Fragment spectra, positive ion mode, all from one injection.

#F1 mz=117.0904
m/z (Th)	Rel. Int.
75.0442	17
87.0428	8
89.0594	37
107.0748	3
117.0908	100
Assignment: Likely formula C6H12O2 ([M+H]+, ion C6H13O2+). Likely class: Fatty Acyls. Observed at 192 s.
Candidates for C6H12O2 [M+H]+, with the chance of each: hexanoate, CCCCCC(=O)O, p=20%; 4-Methylvaleric acid, CC(C)CCC(=O)O, p=7%; 2-Methylvaleric Acid, CCCC(C)C(=O)O, p=4%; 2,2-dimethylbutyric acid, CCC(C)(C)C(=O)O, p=3%; 2-ethylbutyric acid, CCC(CC)C(=O)O, p=3%; something else, p=63%
Peak formulas, by exact mass: 117.0908 C6H13O2+ (precursor); 89.0594 C4H9O2+ (C2H4 lost); 87.0428 C4H7O2+ (C2H6 lost); 75.0442 C3H7O2+ (C3H6 lost)

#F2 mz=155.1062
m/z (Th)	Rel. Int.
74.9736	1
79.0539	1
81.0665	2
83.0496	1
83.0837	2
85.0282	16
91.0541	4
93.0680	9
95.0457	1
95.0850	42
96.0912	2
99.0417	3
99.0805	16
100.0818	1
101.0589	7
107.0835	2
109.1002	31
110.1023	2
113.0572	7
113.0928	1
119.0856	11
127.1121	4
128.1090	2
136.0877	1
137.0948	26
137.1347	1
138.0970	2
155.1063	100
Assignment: Likely formula C9H14O2 ([M+H]+, ion C9H15O2+). Observed at 201 s.
Candidates for C9H14O2 [M+H]+, with the chance of each: 5-pent-1-enyloxolan-2-one, CCCC=CC1CCC(=O)O1, p=14%; 5-(3-methylbut-1-enyl)oxolan-2-one, CC(C)C=CC1CCC(=O)O1, p=4%; something else, p=82%
Peak formulas, by exact mass: 155.1063 C9H15O2+ (precursor); 137.0948 C9H13O+ (H2O lost); 127.1121 C8H15O+ (CO lost); 119.0856 C9H11+ (2 H2O lost); 109.1002 C8H13+ (CH2O2 lost); 101.0589 C5H9O2+ (C4H6 lost); 99.0805 C6H11O+ (C3H4O lost); 95.0850 C7H11+ (C2H4O2 lost); 91.0541 C7H7+ (C2H8O2 lost); 85.0282 C4H5O2+ (C5H10 lost)

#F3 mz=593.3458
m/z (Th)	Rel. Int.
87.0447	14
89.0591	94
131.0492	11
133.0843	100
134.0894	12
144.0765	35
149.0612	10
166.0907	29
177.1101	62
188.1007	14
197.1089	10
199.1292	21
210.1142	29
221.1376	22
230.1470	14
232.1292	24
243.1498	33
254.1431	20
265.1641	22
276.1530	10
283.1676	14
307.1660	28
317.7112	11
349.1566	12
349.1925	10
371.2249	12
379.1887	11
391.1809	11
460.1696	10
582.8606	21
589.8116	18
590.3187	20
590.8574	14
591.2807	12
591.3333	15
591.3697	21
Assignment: Unassigned. Observed at 205 s.

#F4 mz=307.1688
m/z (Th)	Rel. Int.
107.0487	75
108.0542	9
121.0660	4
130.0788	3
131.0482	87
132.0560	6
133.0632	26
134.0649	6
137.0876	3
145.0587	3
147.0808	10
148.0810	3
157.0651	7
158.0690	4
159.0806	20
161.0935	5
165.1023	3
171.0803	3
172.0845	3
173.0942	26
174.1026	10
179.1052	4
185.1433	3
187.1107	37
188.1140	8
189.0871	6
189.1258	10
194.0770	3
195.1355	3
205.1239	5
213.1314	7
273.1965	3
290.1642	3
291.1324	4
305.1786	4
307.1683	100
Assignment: Composition C21H23O2+; not identified further. Observed at 206 s.
Peak formulas, by exact mass: 307.1683 C21H23O2+ (precursor); 189.1258 C13H17O+; 187.1107 C13H15O+; 179.1052 C11H15O2+; 174.1026 C12H14O+•; 159.0806 C11H11O+; 157.0651 C11H9O+; 147.0808 C10H11O+; 131.0482 C9H7O+; 107.0487 C7H7O+

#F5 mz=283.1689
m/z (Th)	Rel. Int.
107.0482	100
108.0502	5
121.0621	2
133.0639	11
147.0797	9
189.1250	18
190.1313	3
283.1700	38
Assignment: Composition C19H23O2+; not identified further. Observed at 206 s.
Candidates for C19H24O3 [M+H-H2O]+, with the chance of each: Centrolobol, Oc1ccc(CCCCC(O)CCc2ccc(O)cc2)cc1, p=10%; something else, p=90%
Peak formulas, by exact mass: 283.1700 C19H23O2+ (precursor); 147.0797 C10H11O+; 133.0639 C9H9O+; 107.0482 C7H7O+

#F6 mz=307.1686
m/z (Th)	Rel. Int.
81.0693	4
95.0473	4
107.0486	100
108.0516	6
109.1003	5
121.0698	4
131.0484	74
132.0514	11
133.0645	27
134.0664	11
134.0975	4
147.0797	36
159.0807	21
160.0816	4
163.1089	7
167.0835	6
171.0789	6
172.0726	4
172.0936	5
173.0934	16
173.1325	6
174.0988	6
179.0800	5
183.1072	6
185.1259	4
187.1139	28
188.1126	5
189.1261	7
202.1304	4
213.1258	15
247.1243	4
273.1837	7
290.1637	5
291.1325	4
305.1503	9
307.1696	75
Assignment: Composition C21H23O2+; not identified further. May be an in-source fragment. Observed at 207 s.
Peak formulas, by exact mass: 307.1696 C21H23O2+ (precursor); 213.1258 C15H17O+ (C6H6O lost); 189.1261 C13H17O+; 173.1325 C13H17+; 171.0789 C12H11O+; 159.0807 C11H11O+; 147.0797 C10H11O+; 133.0645 C9H9O+; 131.0484 C9H7O+; 109.1003 C8H13+; 107.0486 C7H7O+; 81.0693 C6H9+

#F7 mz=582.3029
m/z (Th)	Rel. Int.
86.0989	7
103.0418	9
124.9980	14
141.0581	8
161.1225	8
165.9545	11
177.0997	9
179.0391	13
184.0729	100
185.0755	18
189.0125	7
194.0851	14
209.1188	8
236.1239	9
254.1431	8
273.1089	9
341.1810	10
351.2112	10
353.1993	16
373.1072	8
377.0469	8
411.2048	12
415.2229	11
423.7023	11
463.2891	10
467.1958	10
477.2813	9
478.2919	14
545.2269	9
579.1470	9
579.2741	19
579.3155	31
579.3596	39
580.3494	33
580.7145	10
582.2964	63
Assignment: Not annotated. Observed at 223 s.

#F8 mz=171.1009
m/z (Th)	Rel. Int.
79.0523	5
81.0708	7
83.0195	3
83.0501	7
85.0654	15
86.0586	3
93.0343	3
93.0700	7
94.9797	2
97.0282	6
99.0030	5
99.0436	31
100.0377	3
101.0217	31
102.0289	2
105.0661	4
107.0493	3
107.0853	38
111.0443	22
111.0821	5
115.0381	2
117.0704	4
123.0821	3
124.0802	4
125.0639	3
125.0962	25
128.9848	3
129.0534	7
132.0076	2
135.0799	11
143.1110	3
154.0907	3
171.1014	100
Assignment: Likely formula C9H14O3 ([M+H]+, ion C9H15O3+). Observed at 230 s.
Peak formulas, by exact mass: 171.1014 C9H15O3+ (precursor); 135.0799 C9H11O+ (2 H2O lost); 129.0534 C6H9O3+ (C3H6 lost); 125.0962 C8H13O+ (CH2O2 lost); 117.0704 C9H9+ (3 H2O lost); 115.0381 C5H7O3+ (C4H8 lost); 111.0443 C6H7O2+ (C3H8O lost); 107.0853 C8H11+ (CH2O2 + H2O lost); 107.0493 C7H7O+ (C2H8O2 lost); 99.0436 C5H7O2+ (C4H8O lost); 97.0282 C5H5O2+ (C4H10O lost); 93.0700 C7H9+ (C2H6O3 lost); 85.0654 C5H9O+ (C4H6O2 lost)

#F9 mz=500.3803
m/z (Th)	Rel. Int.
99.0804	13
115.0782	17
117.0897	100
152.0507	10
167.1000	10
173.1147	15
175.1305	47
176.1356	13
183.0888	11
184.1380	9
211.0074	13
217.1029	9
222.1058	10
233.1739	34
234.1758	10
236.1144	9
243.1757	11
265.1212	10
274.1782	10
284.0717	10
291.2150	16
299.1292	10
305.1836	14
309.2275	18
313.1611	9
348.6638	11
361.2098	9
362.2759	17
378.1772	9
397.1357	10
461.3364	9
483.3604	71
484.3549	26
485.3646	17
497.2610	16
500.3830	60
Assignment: No confident match or formula. Observed at 252 s.

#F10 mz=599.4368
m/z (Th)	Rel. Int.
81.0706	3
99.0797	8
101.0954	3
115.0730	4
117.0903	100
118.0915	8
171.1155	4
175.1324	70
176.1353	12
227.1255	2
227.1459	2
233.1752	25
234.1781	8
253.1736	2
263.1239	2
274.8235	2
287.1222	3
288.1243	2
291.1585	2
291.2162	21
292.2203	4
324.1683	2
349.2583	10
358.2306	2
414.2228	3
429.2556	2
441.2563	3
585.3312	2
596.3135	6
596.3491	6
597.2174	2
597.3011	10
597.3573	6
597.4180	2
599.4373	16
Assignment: PPG (10), CC(O)COC(C)COC(C)COC(C)COC(C)COC(C)COC(C)COC(C)COC(C)COC(C)CO or a close isomer (C30H62O11, [M+H]+). Likely class: Organooxygen compounds. Observed at 288 s.
Candidates for C30H62O11 [M+H]+, with the chance of each: PPG (10), CC(O)COC(C)COC(C)COC(C)COC(C)COC(C)COC(C)COC(C)COC(C)COC(C)CO, p=43%; CC(O)COC(C)COC(C)COC(C)COC(C)COCC(C)OCC(C)OCC(C)OCC(C)OCC(C)O, p=13%; something else, p=44%
Peak formulas, by exact mass: 599.4373 C30H63O11+ (precursor); 349.2583 C18H37O6+; 291.2162 C15H31O5+; 175.1324 C9H19O3+; 117.0903 C6H13O2+; 99.0797 C6H11O+

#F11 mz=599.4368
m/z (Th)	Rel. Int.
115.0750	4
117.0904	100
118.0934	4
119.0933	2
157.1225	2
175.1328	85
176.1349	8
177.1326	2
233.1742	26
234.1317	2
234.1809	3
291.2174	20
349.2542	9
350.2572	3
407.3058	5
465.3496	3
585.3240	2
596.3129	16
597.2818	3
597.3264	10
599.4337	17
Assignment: PPG (10), CC(O)COC(C)COC(C)COC(C)COC(C)COC(C)COC(C)COC(C)COC(C)COC(C)CO or a close isomer (C30H62O11, [M+H]+). Observed at 289 s.
Candidates for C30H62O11 [M+H]+, with the chance of each: PPG (10), CC(O)COC(C)COC(C)COC(C)COC(C)COC(C)COC(C)COC(C)COC(C)COC(C)CO, p=44%; CC(O)COC(C)COC(C)COC(C)COC(C)COCC(C)OCC(C)OCC(C)OCC(C)OCC(C)O, p=13%; something else, p=43%
Peak formulas, by exact mass: 599.4337 C30H63O11+ (precursor); 233.1742 C12H25O4+; 175.1328 C9H19O3+; 117.0904 C6H13O2+

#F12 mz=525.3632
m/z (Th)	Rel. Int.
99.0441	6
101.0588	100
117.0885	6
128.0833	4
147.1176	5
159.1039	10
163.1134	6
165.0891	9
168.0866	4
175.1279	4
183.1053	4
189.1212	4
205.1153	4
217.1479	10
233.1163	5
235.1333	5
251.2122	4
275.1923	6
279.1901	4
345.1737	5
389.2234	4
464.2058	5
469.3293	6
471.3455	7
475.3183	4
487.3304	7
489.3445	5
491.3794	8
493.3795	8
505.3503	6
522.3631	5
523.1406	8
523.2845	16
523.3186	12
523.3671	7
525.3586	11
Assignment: Composition C26H53O10+; not identified further. Observed at 296 s.
Peak formulas, by exact mass: 525.3586 C26H53O10+ (precursor); 345.1737 C13H29O10+; 233.1163 C14H17O3+; 101.0588 C5H9O2+; 99.0441 C5H7O2+

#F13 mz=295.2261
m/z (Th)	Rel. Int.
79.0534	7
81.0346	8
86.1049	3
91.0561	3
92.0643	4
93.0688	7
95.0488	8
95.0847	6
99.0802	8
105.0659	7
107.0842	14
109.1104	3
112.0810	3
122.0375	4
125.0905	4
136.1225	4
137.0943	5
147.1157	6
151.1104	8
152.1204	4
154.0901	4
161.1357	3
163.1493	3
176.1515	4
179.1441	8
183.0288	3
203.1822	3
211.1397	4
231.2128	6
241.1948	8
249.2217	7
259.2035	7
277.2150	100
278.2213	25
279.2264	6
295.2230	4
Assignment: Composition C18H31O3+; not identified further. Observed at 355 s.
Peak formulas, by exact mass: 295.2230 C18H31O3+ (precursor); 277.2150 C18H29O2+ (H2O lost); 241.1948 C18H25+ (3 H2O lost); 151.1104 C10H15O+; 147.1157 C11H15+; 107.0842 C8H11+; 99.0802 C6H11O+; 95.0847 C7H11+; 95.0488 C6H7O+; 93.0688 C7H9+; 79.0534 C6H7+

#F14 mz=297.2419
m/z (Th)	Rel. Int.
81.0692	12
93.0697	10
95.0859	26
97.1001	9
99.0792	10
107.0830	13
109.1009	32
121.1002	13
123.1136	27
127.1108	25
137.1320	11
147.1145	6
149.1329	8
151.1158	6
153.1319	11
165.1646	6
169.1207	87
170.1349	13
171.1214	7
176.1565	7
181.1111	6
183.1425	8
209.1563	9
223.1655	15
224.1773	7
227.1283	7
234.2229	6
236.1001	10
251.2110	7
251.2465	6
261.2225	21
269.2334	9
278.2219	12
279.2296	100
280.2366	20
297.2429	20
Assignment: Composition C18H33O3+; not identified further. Observed at 368 s.
Peak formulas, by exact mass: 297.2429 C18H33O3+ (precursor); 279.2296 C18H31O2+ (H2O lost); 278.2219 C18H30O2+•; 149.1329 C11H17+; 137.1320 C10H17+; 127.1108 C8H15O+; 121.1002 C9H13+; 109.1009 C8H13+; 99.0792 C6H11O+; 97.1001 C7H13+; 95.0859 C7H11+; 93.0697 C7H9+; 81.0692 C6H9+

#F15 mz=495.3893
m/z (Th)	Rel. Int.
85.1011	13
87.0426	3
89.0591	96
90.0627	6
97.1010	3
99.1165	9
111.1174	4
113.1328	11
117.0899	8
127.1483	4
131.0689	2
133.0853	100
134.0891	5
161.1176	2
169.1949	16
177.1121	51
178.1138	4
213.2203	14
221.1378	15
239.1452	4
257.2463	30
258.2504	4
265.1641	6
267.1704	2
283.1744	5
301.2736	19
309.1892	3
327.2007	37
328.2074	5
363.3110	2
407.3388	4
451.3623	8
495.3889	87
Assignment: Level 3: related to the [M+H]+ ion of Laureth-5, CCCCCCCCCCCCOCCOCCOCCOCCOCCO, with +C4H8O2 (+88.0524 Da). So [M+H]+ of C26H54O8. Treat the relationship as a lead only. Observed at 386 s.
Peak formulas, by exact mass: 495.3889 C26H55O8+ (precursor); 327.2007 C14H31O8+; 283.1744 C12H27O7+; 265.1641 C12H25O6+; 257.2463 C16H33O2+; 221.1378 C10H21O5+; 177.1121 C8H17O4+; 169.1949 C12H25+; 133.0853 C6H13O3+; 127.1483 C9H19+; 117.0899 C6H13O2+; 113.1328 C8H17+; 111.1174 C8H15+; 99.1165 C7H15+; 97.1010 C7H13+; 89.0591 C4H9O2+; 85.1011 C6H13+

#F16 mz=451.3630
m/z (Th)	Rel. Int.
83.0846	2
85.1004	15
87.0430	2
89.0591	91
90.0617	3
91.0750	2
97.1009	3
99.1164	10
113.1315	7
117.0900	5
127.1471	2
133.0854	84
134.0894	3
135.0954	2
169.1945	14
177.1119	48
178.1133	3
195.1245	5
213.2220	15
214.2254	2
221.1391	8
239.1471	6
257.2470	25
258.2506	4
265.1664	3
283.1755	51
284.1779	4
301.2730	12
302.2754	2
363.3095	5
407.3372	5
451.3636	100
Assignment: Likely formula C24H50O7 ([M+H]+, ion C24H51O7+). Observed at 386 s.
Candidates for C24H50O7 [M+H]+, with the chance of each: Hexaethylene glycol monododecyl ether, CCCCCCCCCCCCOCCOCCOCCOCCOCCOCCO, p=46%; something else, p=54%
Peak formulas, by exact mass: 451.3636 C24H51O7+ (precursor); 407.3372 C22H47O6+ (C2H4O lost); 363.3095 C20H43O5+ (C4H8O2 lost); 301.2730 C18H37O3+; 257.2470 C16H33O2+; 239.1471 C10H23O6+; 169.1945 C12H25+; 117.0900 C6H13O2+; 113.1315 C8H17+; 99.1164 C7H15+; 85.1004 C6H13+

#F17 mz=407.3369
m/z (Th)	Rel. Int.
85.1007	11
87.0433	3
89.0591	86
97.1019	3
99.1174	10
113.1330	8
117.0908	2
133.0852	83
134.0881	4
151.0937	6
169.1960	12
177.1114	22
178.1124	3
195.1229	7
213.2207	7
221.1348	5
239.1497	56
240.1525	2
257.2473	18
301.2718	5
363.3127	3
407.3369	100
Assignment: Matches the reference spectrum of Laureth-5. Formula C22H46O6, ion [M+H]+, structure CCCCCCCCCCCCOCCOCCOCCOCCOCCO. The spectrum does not place double bonds or branches. Observed at 388 s.
Peak formulas, by exact mass: 407.3369 C22H47O6+ (precursor); 195.1229 C8H19O5+; 117.0908 C6H13O2+; 113.1330 C8H17+; 99.1174 C7H15+; 85.1007 C6H13+

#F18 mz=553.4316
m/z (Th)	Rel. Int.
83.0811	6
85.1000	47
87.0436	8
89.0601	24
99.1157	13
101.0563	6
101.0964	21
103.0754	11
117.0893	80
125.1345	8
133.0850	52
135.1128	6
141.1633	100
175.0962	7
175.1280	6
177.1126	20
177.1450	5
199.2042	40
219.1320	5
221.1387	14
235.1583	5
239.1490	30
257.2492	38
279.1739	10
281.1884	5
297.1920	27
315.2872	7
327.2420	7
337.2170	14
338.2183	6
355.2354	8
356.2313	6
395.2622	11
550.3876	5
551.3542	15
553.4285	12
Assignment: Likely formula C29H60O9 ([M+H]+, ion C29H61O9+). Observed at 401 s.
Candidates for C29H60O9 [M+H]+, with the chance of each: CCCCCCCCCCOCC(C)OCC(C)OCC(C)OCCOCCOCCOCCOCCO (in silico), p=17%; something else, p=83%
Peak formulas, by exact mass: 553.4285 C29H61O9+ (precursor); 395.2622 C19H39O8+; 315.2872 C19H39O3+; 281.1884 C20H25O+; 239.1490 C10H23O6+; 199.2042 C13H27O+; 175.0962 C8H15O4+; 141.1633 C10H21+; 133.0850 C6H13O3+; 103.0754 C5H11O2+; 101.0964 C6H13O+; 99.1157 C7H15+; 89.0601 C4H9O2+; 87.0436 C4H7O2+; 85.1000 C6H13+
